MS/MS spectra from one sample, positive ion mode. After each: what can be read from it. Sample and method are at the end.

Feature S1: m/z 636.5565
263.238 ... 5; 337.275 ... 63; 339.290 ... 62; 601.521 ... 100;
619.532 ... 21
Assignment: Head-group and chain ions give diacylglycerol: DG 18:1_18:2, C39H70O5, [M+NH4]+. RT 818 s.

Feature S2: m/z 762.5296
95.086 ... 6 C7H11+; 147.106 ... 6; 184.073 ... 71; 185.077 ... 17;
186.078 ... 6; 239.237 ... 8 C16H31O+; 265.254 ... 7; 343.732 ... 4;
352.287 ... 8; 577.520 ... 100; 663.278 ... 5
Assignment: Fragments are those of a phosphatidylserine. Mass fits PS 34:1, C40H76NO10P, as [M+H]+. RT 754 s.

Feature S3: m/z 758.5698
147.090 ... 6; 147.101 ... 6 C7H15O3+; 153.888 ... 5; 184.073 ... 100 C5H15NO4P+;
273.229 ... 5; 427.168 ... 6; 603.535 ... 31 C39H71O4+
Assignment: Lipid: PC 34:2 (C42H80NO8P, [M+H]+). RT 754 s.

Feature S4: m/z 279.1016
80.948 ... 25; 147.100 ... 8; 149.023 ... 10 C8H5O3+; 223.076 ... 32 C15H11O2+ loss of C3H4O;
251.070 ... 100 C16H11O3+ loss of C2H4; 274.827 ... 7
Assignment: Best ion formula, uncertain: C18H15O3+. RT 835 s.

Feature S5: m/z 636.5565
147.107 ... 5; 337.274 ... 32; 338.277 ... 29; 339.290 ... 34;
340.293 ... 40; 601.518 ... 9 C39H69O4+ loss of H2O + NH3; 602.524 ... 100; 620.536 ... 21 C39H72O5+•
Assignment: Lipid: DG 18:1_18:2 (C39H70O5, [M+NH4]+). RT 819 s.

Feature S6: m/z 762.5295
147.097 ... 7; 147.110 ... 6; 179.178 ... 5; 184.073 ... 62;
185.077 ... 15; 265.253 ... 11 C18H33O+; 447.344 ... 6; 477.989 ... 6;
577.520 ... 100
Assignment: Lipid: PS 34:1 (C40H76NO10P, [M+H]+). RT 757 s.

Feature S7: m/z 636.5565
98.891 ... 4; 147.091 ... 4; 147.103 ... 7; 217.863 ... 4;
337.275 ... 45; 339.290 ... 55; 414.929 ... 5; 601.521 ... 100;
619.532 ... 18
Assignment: [M+NH4]+ of DG 18:1_18:2, C39H70O5 (rule-based lipid annotation). RT 821 s.

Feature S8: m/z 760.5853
184.073 ... 100 C5H15NO4P+; 185.076 ... 13; 576.509 ... 15 C33H71NO4P+
Assignment: Level 3: PC 34:1 | C42H82NO8P | [M+H]+. Sum composition; the individual chains are not resolved. RT 759 s.

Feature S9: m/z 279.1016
80.947 ... 29; 149.023 ... 20 C8H5O3+; 223.076 ... 55 C15H11O2+ loss of C3H4O; 251.070 ... 100 C16H11O3+ loss of C2H4
Assignment: Ion formula C18H15O3+; adduct and structure open. RT 842 s.
Chance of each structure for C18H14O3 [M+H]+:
  2-ethoxy-3-phenylnaphthalene-1,4-dione, CCOC1=C(c2ccccc2)C(=O)c2ccccc2C1=O (0.17)
  not listed (0.83)

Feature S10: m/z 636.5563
337.274 ... 60; 339.290 ... 59; 601.520 ... 100; 619.530 ... 20 C39H71O5+ loss of NH3
Assignment: Fragments are those of a diacylglycerol. Mass fits DG 18:1_18:2, C39H70O5, as [M+NH4]+. Double-bond positions are not determined. RT 816 s.

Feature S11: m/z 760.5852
184.073 ... 100 C5H15NO4P+; 575.506 ... 35 C40H65NO+•
Assignment: phosphatidylcholine; PC 34:1; C42H82NO8P; [M+H]+. RT 768 s.

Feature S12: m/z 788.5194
147.100 ... 4; 184.073 ... 100 C5H15NO4P+; 185.077 ... 17; 441.239 ... 4 C23H38O6P+;
506.265 ... 5 C27H41NO6P+; 603.537 ... 30 C42H69NO+•; 788.522 ... 60 C45H75NO8P+ (precursor)
Assignment: Formula only (level 4): ion C45H75NO8P+; adduct uncertain. RT 753 s.

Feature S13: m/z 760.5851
184.073 ... 100 C5H15NO4P+; 575.506 ... 22 C40H65NO+•
Assignment: Fragments are those of a phosphatidylcholine. Mass fits PC 34:1, C42H82NO8P, as [M+H]+. RT 766 s.

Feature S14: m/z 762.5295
184.074 ... 10; 576.509 ... 4 C33H71NO4P+; 577.520 ... 100
Assignment: Fragments are those of a phosphatidylserine. Mass fits PS 34:1, C40H76NO10P, as [M+H]+. Only the total of carbons and double bonds is known. RT 760 s.

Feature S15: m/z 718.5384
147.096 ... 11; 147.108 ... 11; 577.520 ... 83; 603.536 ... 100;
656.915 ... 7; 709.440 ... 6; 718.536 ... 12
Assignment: [M+H]+ of PE 34:1, C39H76NO8P (rule-based lipid annotation). Only the total of carbons and double bonds is known. RT 753 s.

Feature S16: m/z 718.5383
105.909 ... 9; 147.098 ... 11; 147.111 ... 10; 564.143 ... 7;
577.519 ... 38 C37H69O4+; 603.536 ... 100
Assignment: phosphatidylethanolamine; PE 34:1; C39H76NO8P; [M+H]+. Only the total of carbons and double bonds is known. RT 757 s.

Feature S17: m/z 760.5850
184.073 ... 100 C5H15NO4P+; 185.077 ... 12; 576.510 ... 12 C33H71NO4P+
Assignment: phosphatidylcholine; PC 34:1; C42H82NO8P; [M+H]+. RT 763 s.

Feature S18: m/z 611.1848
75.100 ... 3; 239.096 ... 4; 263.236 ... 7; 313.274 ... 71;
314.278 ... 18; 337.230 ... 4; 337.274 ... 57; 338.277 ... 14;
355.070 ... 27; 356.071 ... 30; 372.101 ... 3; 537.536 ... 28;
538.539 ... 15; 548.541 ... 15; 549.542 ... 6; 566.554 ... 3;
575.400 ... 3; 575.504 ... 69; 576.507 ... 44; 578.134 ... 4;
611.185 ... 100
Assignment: No annotation. RT 813 s.

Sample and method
Acquired on: Orbitrap ID-X
Method: reverse phase, positive mode, MS/MS without DDA, Orbitrap ID-X
Run type: pooled QC
Project: Komagataella phaffii lipids RP IDX
Keywords: yeast, RP, lipids
